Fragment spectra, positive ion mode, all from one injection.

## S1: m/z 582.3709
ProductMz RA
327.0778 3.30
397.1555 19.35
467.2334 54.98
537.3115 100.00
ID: No confident match or formula. tR 11.7 min.

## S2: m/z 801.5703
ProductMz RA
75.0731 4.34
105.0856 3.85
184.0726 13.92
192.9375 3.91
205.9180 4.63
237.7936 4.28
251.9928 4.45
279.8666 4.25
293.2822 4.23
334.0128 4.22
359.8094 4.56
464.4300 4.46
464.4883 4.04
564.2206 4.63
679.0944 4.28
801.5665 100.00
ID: Unassigned. tR 11.9 min.

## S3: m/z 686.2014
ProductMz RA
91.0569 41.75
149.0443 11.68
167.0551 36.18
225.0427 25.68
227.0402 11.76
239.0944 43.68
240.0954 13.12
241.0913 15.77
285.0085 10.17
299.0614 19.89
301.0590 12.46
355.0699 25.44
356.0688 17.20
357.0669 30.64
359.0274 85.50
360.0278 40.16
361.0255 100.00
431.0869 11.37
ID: Unassigned. tR 12.1 min.

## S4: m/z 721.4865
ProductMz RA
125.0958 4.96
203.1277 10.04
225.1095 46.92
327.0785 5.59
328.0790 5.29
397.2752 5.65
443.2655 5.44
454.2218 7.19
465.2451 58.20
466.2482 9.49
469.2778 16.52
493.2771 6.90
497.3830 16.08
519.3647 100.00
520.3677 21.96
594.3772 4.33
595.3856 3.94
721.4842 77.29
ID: C39H70NaO10+; most likely C39H70O10 as [M+Na]+. No structure assigned. Class: Glycerolipids. tR 12.1 min.
Candidates for C39H70O10 [M+Na]+, with the chance of each: CCCCCCCCCCCCCCCC(=O)OCC(COC(=O)CCCCCCCC(=O)OC)OC(=O)CCCCCCCC(=O)OC (in silico) (0.16); CCCCCCCCCCCCCCCC(=O)OC(COC(=O)CCCCCCCC(=O)OC)COC(=O)CCCCCCCC(=O)OC (in silico) (0.05); something else (0.79)
Fragment ions: 721.4842 = C39H70NaO10+ precursor; 519.3647 = C29H52NaO6+; 497.3830 = C29H53O6+; 493.2771 = C25H42NaO8+; 469.2778 = C25H41O8+; 465.2451 = C23H38NaO8+; 225.1095 = C10H18NaO4+; 203.1277 = C10H19O4+; 125.0958 = C8H13O+

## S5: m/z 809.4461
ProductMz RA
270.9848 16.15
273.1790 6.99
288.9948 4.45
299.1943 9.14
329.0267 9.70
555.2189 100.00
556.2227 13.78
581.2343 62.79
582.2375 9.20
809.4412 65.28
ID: Unassigned. tR 12.1 min.

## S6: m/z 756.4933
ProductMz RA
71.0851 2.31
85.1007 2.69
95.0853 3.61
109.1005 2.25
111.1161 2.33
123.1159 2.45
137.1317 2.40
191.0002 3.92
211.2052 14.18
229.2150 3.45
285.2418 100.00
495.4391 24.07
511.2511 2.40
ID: SQDG 14:0_14:0, C37H70O12S, [M+NH4]+; sulfoquinovosyldiacylglycerol by its class-specific fragments. tR 12.2 min.
Fragment ions: 495.4391 = C31H59O4+; 285.2418 = C17H33O3+; 211.2052 = C14H27O+

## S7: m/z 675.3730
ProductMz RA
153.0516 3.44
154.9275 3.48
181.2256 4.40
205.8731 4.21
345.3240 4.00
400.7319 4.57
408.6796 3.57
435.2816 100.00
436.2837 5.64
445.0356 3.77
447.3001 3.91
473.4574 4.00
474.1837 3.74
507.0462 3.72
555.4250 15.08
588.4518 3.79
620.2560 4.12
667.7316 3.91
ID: Unassigned. tR 12.4 min.

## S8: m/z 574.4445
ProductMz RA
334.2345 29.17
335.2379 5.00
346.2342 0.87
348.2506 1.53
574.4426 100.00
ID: C33H61NNaO5+; most likely C33H61NO5 as [M+Na]+. No structure assigned. tR 12.6 min.
Candidates for C33H61NO5 [M+Na]+, with the chance of each: CC(C)CCCCCCCC=CCCC(=O)OC(CCCCCCCCCCC(C)C)CC(=O)NCC(=O)O (0.24); 2-[8-[(Z)-pentadec-9-enoyl]oxyhexadecanoylamino]acetic acid, CCCCCC=CCCCCCCCC(=O)OC(CCCCCCCC)CCCCCCC(=O)NCC(=O)O (0.13); something else (0.63)
Fragment ions: 574.4426 = C33H61NNaO5+ precursor; 348.2506 = C19H35NNaO3+; 334.2345 = C18H33NNaO3+

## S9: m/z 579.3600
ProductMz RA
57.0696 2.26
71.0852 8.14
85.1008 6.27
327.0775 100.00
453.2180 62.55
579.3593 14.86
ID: C36H52O4P+; most likely C36H51O4P as [M+H]+. No structure assigned. tR 12.7 min.
Candidates for C36H51O4P [M+H]+, with the chance of each: bis(4-nonylphenyl) phenyl phosphate, CCCCCCCCCc1ccc(OP(=O)(Oc2ccccc2)Oc2ccc(CCCCCCCCC)cc2)cc1 (0.05); bis(2-nonylphenyl) phenyl phosphate, CCCCCCCCCc1ccccc1OP(=O)(Oc1ccccc1)Oc1ccccc1CCCCCCCCC (0.05); something else (0.90)
Fragment ions: 579.3593 = C36H52O4P+ precursor; 453.2180 = C27H34O4P+; 327.0775 = C18H16O4P+; 85.1008 = C6H13+; 71.0852 = C5H11+

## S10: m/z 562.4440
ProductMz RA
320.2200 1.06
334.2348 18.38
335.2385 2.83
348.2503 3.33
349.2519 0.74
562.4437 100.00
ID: C32H61NNaO5+; most likely C32H61NO5 as [M+Na]+. No structure assigned. tR 12.7 min.
Candidates for C32H61NO5 [M+Na]+, with the chance of each: 2-(8-tetradecanoyloxyhexadecanoylamino)acetic acid, CCCCCCCCCCCCCC(=O)OC(CCCCCCCC)CCCCCCC(=O)NCC(=O)O (0.14); CC(C)CCCCCCCCCCC(=O)OC(CCCCCCCCCCC(C)C)CC(=O)NCC(=O)O (0.07); CCCCCCCCCCCCCC(=O)OC(CCCCCCCCCCCCC)CC(=O)NCC(=O)O (in silico) (0.06); something else (0.73)
Fragment ions: 562.4437 = C32H61NNaO5+ precursor; 348.2503 = C19H35NNaO3+; 334.2348 = C18H33NNaO3+

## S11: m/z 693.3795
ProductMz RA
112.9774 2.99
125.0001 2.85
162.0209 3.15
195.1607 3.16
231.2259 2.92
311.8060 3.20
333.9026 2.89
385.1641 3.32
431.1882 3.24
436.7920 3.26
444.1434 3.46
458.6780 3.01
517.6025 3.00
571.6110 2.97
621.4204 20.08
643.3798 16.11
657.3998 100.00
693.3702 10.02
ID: Unknown. tR 12.8 min.

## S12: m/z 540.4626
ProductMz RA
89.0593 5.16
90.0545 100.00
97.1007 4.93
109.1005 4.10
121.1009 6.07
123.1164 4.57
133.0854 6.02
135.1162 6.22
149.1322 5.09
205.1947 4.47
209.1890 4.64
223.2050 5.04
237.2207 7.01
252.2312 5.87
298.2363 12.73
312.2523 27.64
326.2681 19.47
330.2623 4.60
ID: Ion formula C32H62NO5+; adduct and structure open. Class: Carboxylic acids and derivatives. tR 12.8 min.
Fragment ions: 330.2623 = C18H36NO4+; 326.2681 = C19H36NO3+; 312.2523 = C18H34NO3+; 298.2363 = C17H32NO3+; 252.2312 = C16H30NO+; 237.2207 = C16H29O+; 223.2050 = C15H27O+; 209.1890 = C14H25O+; 205.1947 = C15H25+; 149.1322 = C11H17+; 135.1162 = C10H15+; 123.1164 = C9H15+; 121.1009 = C9H13+; 109.1005 = C8H13+; 97.1007 = C7H13+; 90.0545 = C3H8NO2+

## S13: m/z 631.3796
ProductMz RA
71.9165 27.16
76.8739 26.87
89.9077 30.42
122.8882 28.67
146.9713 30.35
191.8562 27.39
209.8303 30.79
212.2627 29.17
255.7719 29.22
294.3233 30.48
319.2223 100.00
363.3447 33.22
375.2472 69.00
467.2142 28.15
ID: Unassigned. tR 13.1 min.

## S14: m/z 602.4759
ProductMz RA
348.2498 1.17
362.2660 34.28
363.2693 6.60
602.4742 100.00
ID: C35H65NNaO5+; most likely C35H65NO5 as [M+Na]+. No structure assigned. tR 13.6 min.
Candidates for C35H65NO5 [M+Na]+, with the chance of each: COC(=O)CNC(=O)CC(CCCCCCCCCCCC(C)C)OC(=O)CCC=CCCCCCCCC(C)C (0.13); 2-[9-[(Z)-pentadec-9-enoyl]oxyoctadecanoylamino]acetic acid, CCCCCC=CCCCCCCCC(=O)OC(CCCCCCCCC)CCCCCCCC(=O)NCC(=O)O (0.12); CC(C)CCCCCCCC=CCCC(=O)OC(CCCCCCCCCCCCC(C)C)CC(=O)NCC(=O)O (in silico) (0.07); something else (0.68)
Fragment ions: 602.4742 = C35H65NNaO5+ precursor; 362.2660 = C20H37NNaO3+

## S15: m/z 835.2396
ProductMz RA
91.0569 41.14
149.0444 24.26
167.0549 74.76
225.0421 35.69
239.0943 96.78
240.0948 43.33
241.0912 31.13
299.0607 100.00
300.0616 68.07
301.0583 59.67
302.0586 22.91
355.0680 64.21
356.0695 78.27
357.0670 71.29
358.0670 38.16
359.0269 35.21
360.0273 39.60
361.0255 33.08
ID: Unknown. tR 13.7 min.

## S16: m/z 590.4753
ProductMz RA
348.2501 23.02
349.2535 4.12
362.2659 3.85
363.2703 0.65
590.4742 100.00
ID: C34H65NNaO5+; most likely C34H65NO5 as [M+Na]+. No structure assigned. Class: Carboxylic acids and derivatives. tR 13.8 min.
Candidates for C34H65NO5 [M+Na]+, with the chance of each: CC(C)CCCCCCCCCCCC(=O)OC(CCCCCCCCCCCC(C)C)CC(=O)NCC(=O)O (0.30); NAGly 15:0/17:0, CCCCCCCCCCCCCCC(=O)OC(CCCCCCCC)CCCCCCCC(=O)NCC(=O)O (0.19); CCCCCCCCCCCCCCC(CC(=O)NCC(=O)O)OC(=O)CCCCCCCCCCCC(C)C (0.06); something else (0.45)
Fragment ions: 590.4742 = C34H65NNaO5+ precursor; 362.2659 = C20H37NNaO3+; 348.2501 = C19H35NNaO3+

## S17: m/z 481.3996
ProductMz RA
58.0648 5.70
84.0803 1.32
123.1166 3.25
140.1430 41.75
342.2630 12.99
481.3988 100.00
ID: Ion formula C28H53N2O4+; adduct and structure open. tR 14.0 min.
Fragment ions: 481.3988 = C28H53N2O4+ precursor; 342.2630 = C19H36NO4+; 140.1430 = C9H18N+; 123.1166 = C9H15+; 58.0648 = C3H8N+

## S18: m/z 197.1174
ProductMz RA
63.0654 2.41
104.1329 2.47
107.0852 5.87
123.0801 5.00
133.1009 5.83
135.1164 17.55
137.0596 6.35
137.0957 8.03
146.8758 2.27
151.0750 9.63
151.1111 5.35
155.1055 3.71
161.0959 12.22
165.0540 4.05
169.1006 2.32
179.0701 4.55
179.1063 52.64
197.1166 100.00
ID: Tentative: Loliolide (C11H16O3, [M+H]+), CC1(C)CC(O)CC2(C)OC(=O)C=C12, or a close isomer. tR 14.5 min.
Fragment ions: 197.1166 = C11H17O3+ precursor; 179.1063 = C11H15O2+ (H2O lost); 161.0959 = C11H13O+ (2 H2O lost); 151.1111 = C10H15O+ (CH2O2 lost); 151.0750 = C9H11O2+ (C2H6O lost); 137.0957 = C9H13O+ (C2H4O2 lost); 137.0596 = C8H9O2+ (C3H8O lost); 135.1164 = C10H15+ (CH2O3 lost); 133.1009 = C10H13+ (CH2O2 + H2O lost); 123.0801 = C8H11O+ (C3H6O2 lost); 107.0852 = C8H11+ (C3H6O3 lost)

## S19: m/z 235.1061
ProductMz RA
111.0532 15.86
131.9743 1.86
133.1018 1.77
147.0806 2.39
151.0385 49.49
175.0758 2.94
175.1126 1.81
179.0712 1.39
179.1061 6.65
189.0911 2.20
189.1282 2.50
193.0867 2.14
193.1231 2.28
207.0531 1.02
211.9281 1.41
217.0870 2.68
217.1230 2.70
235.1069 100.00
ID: Unknown. tR 14.7 min.

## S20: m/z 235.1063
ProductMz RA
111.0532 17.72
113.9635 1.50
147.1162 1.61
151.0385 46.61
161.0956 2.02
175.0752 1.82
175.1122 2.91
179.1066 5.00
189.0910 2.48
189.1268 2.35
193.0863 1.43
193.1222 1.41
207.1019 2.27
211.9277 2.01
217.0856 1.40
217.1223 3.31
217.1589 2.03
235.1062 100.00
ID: Unassigned. tR 14.7 min.

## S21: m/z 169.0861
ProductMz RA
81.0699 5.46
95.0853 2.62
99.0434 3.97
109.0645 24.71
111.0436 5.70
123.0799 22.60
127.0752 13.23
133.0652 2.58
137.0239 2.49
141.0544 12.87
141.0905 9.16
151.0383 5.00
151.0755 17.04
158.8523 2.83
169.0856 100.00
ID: C9H13O3+; most likely C9H12O3 as [M+H]+. No structure assigned. tR 14.8 min.
Candidates for C9H12O3 [M+H]+, with the chance of each: 3-methyl-2-(3-oxobutyl)-2H-furan-5-one, CC(=O)CCC1OC(=O)C=C1C (0.11); 3,5-dimethyl-5-(2-oxopropyl)furan-2-one, CC(=O)CC1(C)C=C(C)C(=O)O1 (0.04); 8-oxaspiro[4.5]decane-7,9-dione, O=C1CC2(CCCC2)CC(=O)O1 (0.03); something else (0.82)
Fragment ions: 169.0856 = C9H13O3+ precursor; 151.0755 = C9H11O2+ (H2O lost); 141.0905 = C8H13O2+ (CO lost); 141.0544 = C7H9O3+ (C2H4 lost); 133.0652 = C9H9O+ (2 H2O lost); 127.0752 = C7H11O2+ (C2H2O lost); 123.0799 = C8H11O+ (CH2O2 lost); 111.0436 = C6H7O2+ (C3H6O lost); 109.0645 = C7H9O+ (C2H4O2 lost); 99.0434 = C5H7O2+ (C4H6O lost); 95.0853 = C7H11+ (C2H2O3 lost); 81.0699 = C6H9+ (C3H4O3 lost)

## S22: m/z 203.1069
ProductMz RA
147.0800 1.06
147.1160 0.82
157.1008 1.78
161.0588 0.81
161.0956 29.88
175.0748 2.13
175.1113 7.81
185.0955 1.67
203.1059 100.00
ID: Ion formula C13H15O2+; adduct and structure open. tR 14.8 min.
Fragment ions: 203.1059 = C13H15O2+ precursor; 185.0955 = C13H13O+ (H2O lost); 175.1113 = C12H15O+ (CO lost); 175.0748 = C11H11O2+ (C2H4 lost); 161.0956 = C11H13O+ (C2H2O lost); 157.1008 = C12H13+ (CH2O2 lost)

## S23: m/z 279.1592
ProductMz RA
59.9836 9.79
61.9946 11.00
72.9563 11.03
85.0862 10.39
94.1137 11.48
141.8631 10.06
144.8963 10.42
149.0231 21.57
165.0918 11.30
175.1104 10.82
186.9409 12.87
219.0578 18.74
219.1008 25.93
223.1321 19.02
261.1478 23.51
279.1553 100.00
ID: Ion formula C16H23O4+; adduct and structure open. tR 15.0 min.
Fragment ions: 279.1553 = C16H23O4+ precursor; 261.1478 = C16H21O3+ (H2O lost); 223.1321 = C13H19O3+ (C3H4O lost); 219.1008 = C13H15O3+ (C3H8O lost); 175.1104 = C12H15O+; 149.0231 = C8H5O3+

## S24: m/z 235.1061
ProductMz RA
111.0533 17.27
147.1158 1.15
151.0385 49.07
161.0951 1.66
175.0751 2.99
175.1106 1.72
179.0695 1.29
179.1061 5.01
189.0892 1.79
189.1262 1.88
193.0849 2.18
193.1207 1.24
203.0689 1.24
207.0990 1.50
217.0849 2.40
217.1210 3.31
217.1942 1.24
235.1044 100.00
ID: Not annotated. tR 15.0 min.

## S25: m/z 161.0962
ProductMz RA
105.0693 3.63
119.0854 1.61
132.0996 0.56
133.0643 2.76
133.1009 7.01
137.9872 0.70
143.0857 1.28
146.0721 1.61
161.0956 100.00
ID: Ion formula C11H13O+; adduct and structure open. Possibly formed in the source. tR 15.1 min.
Fragment ions: 161.0956 = C11H13O+ precursor; 146.0721 = C10H10O+•; 143.0857 = C11H11+ (H2O lost); 133.1009 = C10H13+ (CO lost); 133.0643 = C9H9O+ (C2H4 lost); 119.0854 = C9H11+ (C2H2O lost); 105.0693 = C8H9+ (C3H4O lost)

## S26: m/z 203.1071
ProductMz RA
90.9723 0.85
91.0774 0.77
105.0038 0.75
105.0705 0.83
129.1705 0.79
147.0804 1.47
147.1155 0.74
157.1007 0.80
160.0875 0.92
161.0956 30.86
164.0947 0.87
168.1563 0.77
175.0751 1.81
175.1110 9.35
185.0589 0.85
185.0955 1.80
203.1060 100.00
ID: Ion formula C13H15O2+; adduct and structure open. tR 15.2 min.
Fragment ions: 203.1060 = C13H15O2+ precursor; 185.0955 = C13H13O+ (H2O lost); 175.1110 = C12H15O+ (CO lost); 175.0751 = C11H11O2+ (C2H4 lost); 161.0956 = C11H13O+ (C2H2O lost); 147.0804 = C10H11O+ (C3H4O lost)

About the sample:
Source given for the study: environmental samples
Instrument: LTQ Orbitrap Elite
Material: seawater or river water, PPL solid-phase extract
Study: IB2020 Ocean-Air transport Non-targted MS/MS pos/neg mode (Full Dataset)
